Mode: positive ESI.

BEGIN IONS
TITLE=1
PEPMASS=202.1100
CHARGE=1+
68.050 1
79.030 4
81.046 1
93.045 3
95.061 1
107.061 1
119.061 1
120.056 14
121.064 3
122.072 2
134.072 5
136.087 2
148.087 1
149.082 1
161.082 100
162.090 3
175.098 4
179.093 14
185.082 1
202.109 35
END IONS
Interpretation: Composition C10H12N5+; not identified further. Confidence 0.99. Retention time: 5027 s.
Annotated peaks: 120.056 C6H6N3+ loss of C4H6N2 | 134.072 C7H8N3+ loss of C3H4N2 | 161.082 C8H9N4+ loss of C2H3N | 175.098 C9H11N4+ loss of HCN | 202.109 C10H12N5+ precursor

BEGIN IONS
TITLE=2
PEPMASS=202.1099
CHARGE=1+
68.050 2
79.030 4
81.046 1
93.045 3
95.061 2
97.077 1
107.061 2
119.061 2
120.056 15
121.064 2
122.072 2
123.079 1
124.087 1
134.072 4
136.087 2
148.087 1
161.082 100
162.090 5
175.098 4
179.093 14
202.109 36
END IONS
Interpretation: Composition C10H12N5+; not identified further. Confidence 0.99. Retention time: 5028 s.
Annotated peaks: 120.056 C6H6N3+ loss of C4H6N2 | 134.072 C7H8N3+ loss of C3H4N2 | 161.082 C8H9N4+ loss of C2H3N | 175.098 C9H11N4+ loss of HCN | 202.109 C10H12N5+ precursor

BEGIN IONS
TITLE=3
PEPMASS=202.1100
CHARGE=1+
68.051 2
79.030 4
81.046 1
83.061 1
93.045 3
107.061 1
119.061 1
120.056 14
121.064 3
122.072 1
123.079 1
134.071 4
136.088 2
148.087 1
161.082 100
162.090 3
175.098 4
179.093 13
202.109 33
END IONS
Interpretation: Composition C10H12N5+; not identified further. Confidence 0.99. Retention time: 5030 s.
Annotated peaks: 120.056 C6H6N3+ loss of C4H6N2 | 161.082 C8H9N4+ loss of C2H3N | 202.109 C10H12N5+ precursor

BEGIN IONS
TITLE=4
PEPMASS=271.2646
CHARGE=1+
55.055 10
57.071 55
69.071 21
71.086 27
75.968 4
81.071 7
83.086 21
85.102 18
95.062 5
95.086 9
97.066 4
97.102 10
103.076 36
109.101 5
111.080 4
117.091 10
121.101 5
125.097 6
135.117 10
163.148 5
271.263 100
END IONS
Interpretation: Ion C17H35O2+, likely [M+H]+ of C17H34O2; structure open. Class: Fatty Acyls. Confidence 0.97. Retention time: 5031 s.
Annotated peaks: 55.055 C4H7+ | 57.071 C4H9+ | 69.071 C5H9+ | 71.086 C5H11+ | 81.071 C6H9+ loss of C11H26O2 | 83.086 C6H11+ loss of C11H24O2 | 85.102 C6H13+ loss of C11H22O2 | 95.086 C7H11+ loss of C10H24O2 | 97.066 C6H9O+ loss of C11H26O | 97.102 C7H13+ loss of C10H22O2 | 103.076 C5H11O2+ loss of C12H24 | 109.101 C8H13+ loss of C9H22O2 | 111.080 C7H11O+ loss of C10H24O | 117.091 C6H13O2+ loss of C11H22 | 121.101 C9H13+ loss of C8H22O2 | 125.097 C8H13O+ loss of C9H22O | 135.117 C10H15+ loss of C7H20O2 | 271.263 C17H35O2+ precursor
Candidates for C17H34O2 [M+H]+, with the chance of each: Methyl hexadecanoate, CCCCCCCCCCCCCCCC(=O)OC: 0.37 | none of these: 0.63

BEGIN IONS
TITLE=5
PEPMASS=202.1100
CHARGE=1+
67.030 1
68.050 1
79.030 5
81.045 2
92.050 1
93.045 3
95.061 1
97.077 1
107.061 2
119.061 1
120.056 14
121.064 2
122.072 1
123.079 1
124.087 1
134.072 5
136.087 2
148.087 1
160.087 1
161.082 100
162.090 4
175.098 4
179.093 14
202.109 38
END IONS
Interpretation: Composition C10H12N5+; not identified further. Confidence 0.99. Retention time: 5031 s.
Annotated peaks: 79.030 C4H3N2+ loss of C6H9N3 | 120.056 C6H6N3+ loss of C4H6N2 | 134.072 C7H8N3+ loss of C3H4N2 | 161.082 C8H9N4+ loss of C2H3N | 202.109 C10H12N5+ precursor

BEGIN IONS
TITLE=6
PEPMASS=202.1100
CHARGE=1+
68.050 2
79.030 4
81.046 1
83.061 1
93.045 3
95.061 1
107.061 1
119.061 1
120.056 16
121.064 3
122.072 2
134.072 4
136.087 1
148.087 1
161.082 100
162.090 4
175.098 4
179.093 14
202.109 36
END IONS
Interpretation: Composition C10H12N5+; not identified further. Confidence 0.99. Retention time: 5033 s.
Annotated peaks: 79.030 C4H3N2+ loss of C6H9N3 | 120.056 C6H6N3+ loss of C4H6N2 | 134.072 C7H8N3+ loss of C3H4N2 | 161.082 C8H9N4+ loss of C2H3N | 175.098 C9H11N4+ loss of HCN | 202.109 C10H12N5+ precursor

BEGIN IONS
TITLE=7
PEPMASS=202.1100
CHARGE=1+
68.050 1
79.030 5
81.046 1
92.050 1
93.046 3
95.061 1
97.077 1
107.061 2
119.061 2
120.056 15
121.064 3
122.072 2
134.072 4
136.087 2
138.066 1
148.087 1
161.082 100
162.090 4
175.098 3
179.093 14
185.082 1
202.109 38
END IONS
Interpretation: Composition C10H12N5+; not identified further. Confidence 0.99. Retention time: 5034 s.
Annotated peaks: 79.030 C4H3N2+ loss of C6H9N3 | 120.056 C6H6N3+ loss of C4H6N2 | 161.082 C8H9N4+ loss of C2H3N | 202.109 C10H12N5+ precursor

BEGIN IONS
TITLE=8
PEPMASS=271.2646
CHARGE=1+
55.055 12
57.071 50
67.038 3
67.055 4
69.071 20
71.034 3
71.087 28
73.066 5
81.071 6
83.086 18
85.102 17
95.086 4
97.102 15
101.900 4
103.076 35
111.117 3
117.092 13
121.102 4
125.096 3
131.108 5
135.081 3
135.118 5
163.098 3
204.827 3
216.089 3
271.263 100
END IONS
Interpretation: Ion C17H35O2+, likely [M+H]+ of C17H34O2; structure open. Confidence 0.96. Retention time: 5035 s.
Annotated peaks: 55.055 C4H7+ | 57.071 C4H9+ | 67.055 C5H7+ | 69.071 C5H9+ | 71.087 C5H11+ | 73.066 C4H9O+ loss of C13H26O | 81.071 C6H9+ loss of C11H26O2 | 83.086 C6H11+ loss of C11H24O2 | 85.102 C6H13+ loss of C11H22O2 | 95.086 C7H11+ loss of C10H24O2 | 97.102 C7H13+ loss of C10H22O2 | 103.076 C5H11O2+ loss of C12H24 | 111.117 C8H15+ loss of C9H20O2 | 117.092 C6H13O2+ loss of C11H22 | 121.102 C9H13+ loss of C8H22O2 | 125.096 C8H13O+ loss of C9H22O | 131.108 C7H15O2+ loss of C10H20 | 135.118 C10H15+ loss of C7H20O2 | 271.263 C17H35O2+ precursor
Candidates for C17H34O2 [M+H]+, with the chance of each: Methyl hexadecanoate, CCCCCCCCCCCCCCCC(=O)OC: 0.37 | none of these: 0.63

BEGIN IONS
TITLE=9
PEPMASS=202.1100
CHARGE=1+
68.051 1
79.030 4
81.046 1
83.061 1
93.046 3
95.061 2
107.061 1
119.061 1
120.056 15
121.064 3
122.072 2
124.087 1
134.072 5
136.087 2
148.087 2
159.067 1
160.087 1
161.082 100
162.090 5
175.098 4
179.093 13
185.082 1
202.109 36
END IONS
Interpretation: Composition C10H12N5+; not identified further. Confidence 0.99. Retention time: 5036 s.
Annotated peaks: 79.030 C4H3N2+ loss of C6H9N3 | 120.056 C6H6N3+ loss of C4H6N2 | 134.072 C7H8N3+ loss of C3H4N2 | 161.082 C8H9N4+ loss of C2H3N | 175.098 C9H11N4+ loss of HCN | 202.109 C10H12N5+ precursor

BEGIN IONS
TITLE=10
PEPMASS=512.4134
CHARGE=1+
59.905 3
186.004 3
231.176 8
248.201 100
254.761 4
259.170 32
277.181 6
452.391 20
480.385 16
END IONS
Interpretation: No confident match or formula. Retention time: 5036 s.

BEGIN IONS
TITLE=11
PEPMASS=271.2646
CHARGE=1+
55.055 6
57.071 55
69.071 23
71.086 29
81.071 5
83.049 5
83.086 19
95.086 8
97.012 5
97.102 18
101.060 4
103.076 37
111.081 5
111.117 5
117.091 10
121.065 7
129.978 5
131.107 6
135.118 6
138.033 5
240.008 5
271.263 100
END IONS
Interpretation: Ion C17H35O2+, likely [M+H]+ of C17H34O2; structure open. Confidence 0.95. Retention time: 5037 s.
Annotated peaks: 55.055 C4H7+ | 57.071 C4H9+ | 69.071 C5H9+ | 71.086 C5H11+ | 81.071 C6H9+ loss of C11H26O2 | 83.049 C5H7O+ loss of C12H28O | 83.086 C6H11+ loss of C11H24O2 | 95.086 C7H11+ loss of C10H24O2 | 97.102 C7H13+ loss of C10H22O2 | 101.060 C5H9O2+ loss of C12H26 | 103.076 C5H11O2+ loss of C12H24 | 111.081 C7H11O+ loss of C10H24O | 111.117 C8H15+ loss of C9H20O2 | 117.091 C6H13O2+ loss of C11H22 | 131.107 C7H15O2+ loss of C10H20 | 135.118 C10H15+ loss of C7H20O2 | 271.263 C17H35O2+ precursor
Candidates for C17H34O2 [M+H]+, with the chance of each: Methyl hexadecanoate, CCCCCCCCCCCCCCCC(=O)OC: 0.37 | none of these: 0.63

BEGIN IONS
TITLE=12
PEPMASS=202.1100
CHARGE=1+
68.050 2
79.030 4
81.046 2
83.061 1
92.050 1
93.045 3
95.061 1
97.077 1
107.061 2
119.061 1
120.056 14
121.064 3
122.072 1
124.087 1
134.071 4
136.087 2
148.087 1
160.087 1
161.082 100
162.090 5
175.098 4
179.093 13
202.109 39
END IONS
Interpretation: Composition C10H12N5+; not identified further. Confidence 0.99. Retention time: 5037 s.
Annotated peaks: 79.030 C4H3N2+ loss of C6H9N3 | 120.056 C6H6N3+ loss of C4H6N2 | 134.071 C7H8N3+ loss of C3H4N2 | 161.082 C8H9N4+ loss of C2H3N | 202.109 C10H12N5+ precursor

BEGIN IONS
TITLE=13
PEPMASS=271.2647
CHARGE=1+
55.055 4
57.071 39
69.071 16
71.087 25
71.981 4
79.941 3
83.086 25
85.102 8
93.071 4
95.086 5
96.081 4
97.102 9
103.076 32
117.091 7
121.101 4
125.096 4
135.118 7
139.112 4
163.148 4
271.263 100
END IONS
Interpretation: Ion C17H35O2+, likely [M+H]+ of C17H34O2; structure open. Class: Fatty Acyls. Confidence 0.95. Retention time: 5038 s.
Annotated peaks: 55.055 C4H7+ | 57.071 C4H9+ | 69.071 C5H9+ | 71.087 C5H11+ | 83.086 C6H11+ loss of C11H24O2 | 85.102 C6H13+ loss of C11H22O2 | 93.071 C7H9+ loss of C10H26O2 | 95.086 C7H11+ loss of C10H24O2 | 97.102 C7H13+ loss of C10H22O2 | 103.076 C5H11O2+ loss of C12H24 | 117.091 C6H13O2+ loss of C11H22 | 121.101 C9H13+ loss of C8H22O2 | 125.096 C8H13O+ loss of C9H22O | 135.118 C10H15+ loss of C7H20O2 | 139.112 C9H15O+ loss of C8H20O | 271.263 C17H35O2+ precursor
Candidates for C17H34O2 [M+H]+, with the chance of each: Methyl hexadecanoate, CCCCCCCCCCCCCCCC(=O)OC: 0.37 | none of these: 0.63

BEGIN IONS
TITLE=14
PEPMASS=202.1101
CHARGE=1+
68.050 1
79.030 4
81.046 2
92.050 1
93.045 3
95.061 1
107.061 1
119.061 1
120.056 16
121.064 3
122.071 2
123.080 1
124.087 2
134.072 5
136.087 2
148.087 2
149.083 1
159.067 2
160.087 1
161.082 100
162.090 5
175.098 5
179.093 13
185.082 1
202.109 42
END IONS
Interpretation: Composition C10H12N5+; not identified further. Confidence 0.99. Retention time: 5039 s.
Annotated peaks: 79.030 C4H3N2+ loss of C6H9N3 | 120.056 C6H6N3+ loss of C4H6N2 | 134.072 C7H8N3+ loss of C3H4N2 | 161.082 C8H9N4+ loss of C2H3N | 175.098 C9H11N4+ loss of HCN | 202.109 C10H12N5+ precursor

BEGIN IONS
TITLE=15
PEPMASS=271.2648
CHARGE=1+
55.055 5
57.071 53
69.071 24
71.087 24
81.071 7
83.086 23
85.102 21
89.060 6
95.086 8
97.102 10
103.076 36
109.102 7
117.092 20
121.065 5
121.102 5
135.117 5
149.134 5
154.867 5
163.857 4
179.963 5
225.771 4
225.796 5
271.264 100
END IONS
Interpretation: Ion C17H35O2+, likely [M+H]+ of C17H34O2; structure open. Class: Fatty Acyls. Confidence 0.95. Retention time: 5040 s.
Annotated peaks: 55.055 C4H7+ | 57.071 C4H9+ | 69.071 C5H9+ | 71.087 C5H11+ | 81.071 C6H9+ loss of C11H26O2 | 83.086 C6H11+ loss of C11H24O2 | 85.102 C6H13+ loss of C11H22O2 | 95.086 C7H11+ loss of C10H24O2 | 97.102 C7H13+ loss of C10H22O2 | 103.076 C5H11O2+ loss of C12H24 | 109.102 C8H13+ loss of C9H22O2 | 117.092 C6H13O2+ loss of C11H22 | 121.102 C9H13+ loss of C8H22O2 | 135.117 C10H15+ loss of C7H20O2 | 149.134 C11H17+ loss of C6H18O2 | 271.264 C17H35O2+ precursor
Candidates for C17H34O2 [M+H]+, with the chance of each: Methyl hexadecanoate, CCCCCCCCCCCCCCCC(=O)OC: 0.37 | none of these: 0.63

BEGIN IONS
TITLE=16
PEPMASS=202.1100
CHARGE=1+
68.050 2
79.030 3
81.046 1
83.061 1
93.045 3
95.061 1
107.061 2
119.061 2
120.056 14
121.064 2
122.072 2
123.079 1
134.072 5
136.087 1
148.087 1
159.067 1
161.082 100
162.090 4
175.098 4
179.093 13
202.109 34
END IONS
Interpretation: Composition C10H12N5+; not identified further. Confidence 0.99. Retention time: 5042 s.
Annotated peaks: 120.056 C6H6N3+ loss of C4H6N2 | 134.072 C7H8N3+ loss of C3H4N2 | 161.082 C8H9N4+ loss of C2H3N | 202.109 C10H12N5+ precursor

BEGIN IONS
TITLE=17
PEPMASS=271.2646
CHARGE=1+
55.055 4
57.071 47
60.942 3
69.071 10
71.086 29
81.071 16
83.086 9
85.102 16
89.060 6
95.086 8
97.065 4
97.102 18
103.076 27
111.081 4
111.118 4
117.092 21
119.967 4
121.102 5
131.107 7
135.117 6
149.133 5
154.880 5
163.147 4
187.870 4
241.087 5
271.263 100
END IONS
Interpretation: Ion C17H35O2+, likely [M+H]+ of C17H34O2; structure open. Class: Fatty Acyls. Confidence 0.96. Retention time: 5043 s.
Annotated peaks: 55.055 C4H7+ | 57.071 C4H9+ | 69.071 C5H9+ | 71.086 C5H11+ | 81.071 C6H9+ loss of C11H26O2 | 83.086 C6H11+ loss of C11H24O2 | 85.102 C6H13+ loss of C11H22O2 | 95.086 C7H11+ loss of C10H24O2 | 97.065 C6H9O+ loss of C11H26O | 97.102 C7H13+ loss of C10H22O2 | 103.076 C5H11O2+ loss of C12H24 | 111.081 C7H11O+ loss of C10H24O | 111.118 C8H15+ loss of C9H20O2 | 117.092 C6H13O2+ loss of C11H22 | 121.102 C9H13+ loss of C8H22O2 | 131.107 C7H15O2+ loss of C10H20 | 135.117 C10H15+ loss of C7H20O2 | 149.133 C11H17+ loss of C6H18O2 | 271.263 C17H35O2+ precursor
Candidates for C17H34O2 [M+H]+, with the chance of each: Methyl hexadecanoate, CCCCCCCCCCCCCCCC(=O)OC: 0.37 | none of these: 0.63

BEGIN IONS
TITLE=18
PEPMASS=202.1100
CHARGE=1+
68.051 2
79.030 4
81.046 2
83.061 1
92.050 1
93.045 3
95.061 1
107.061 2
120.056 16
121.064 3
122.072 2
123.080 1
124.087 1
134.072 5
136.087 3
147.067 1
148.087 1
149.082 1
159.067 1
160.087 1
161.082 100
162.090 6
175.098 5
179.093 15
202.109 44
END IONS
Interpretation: Composition C10H12N5+; not identified further. Confidence 0.99. Retention time: 5043 s.
Annotated peaks: 79.030 C4H3N2+ loss of C6H9N3 | 120.056 C6H6N3+ loss of C4H6N2 | 134.072 C7H8N3+ loss of C3H4N2 | 161.082 C8H9N4+ loss of C2H3N | 202.109 C10H12N5+ precursor

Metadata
Sample origin: Streptomyces coelicolor
Acquired on: Diones UltiMate 3000
Preparation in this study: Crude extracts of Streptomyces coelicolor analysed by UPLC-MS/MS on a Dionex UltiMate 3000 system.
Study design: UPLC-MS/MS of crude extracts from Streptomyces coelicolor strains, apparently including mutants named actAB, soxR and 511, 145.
Dataset: Streptomyces data August 2019
Repository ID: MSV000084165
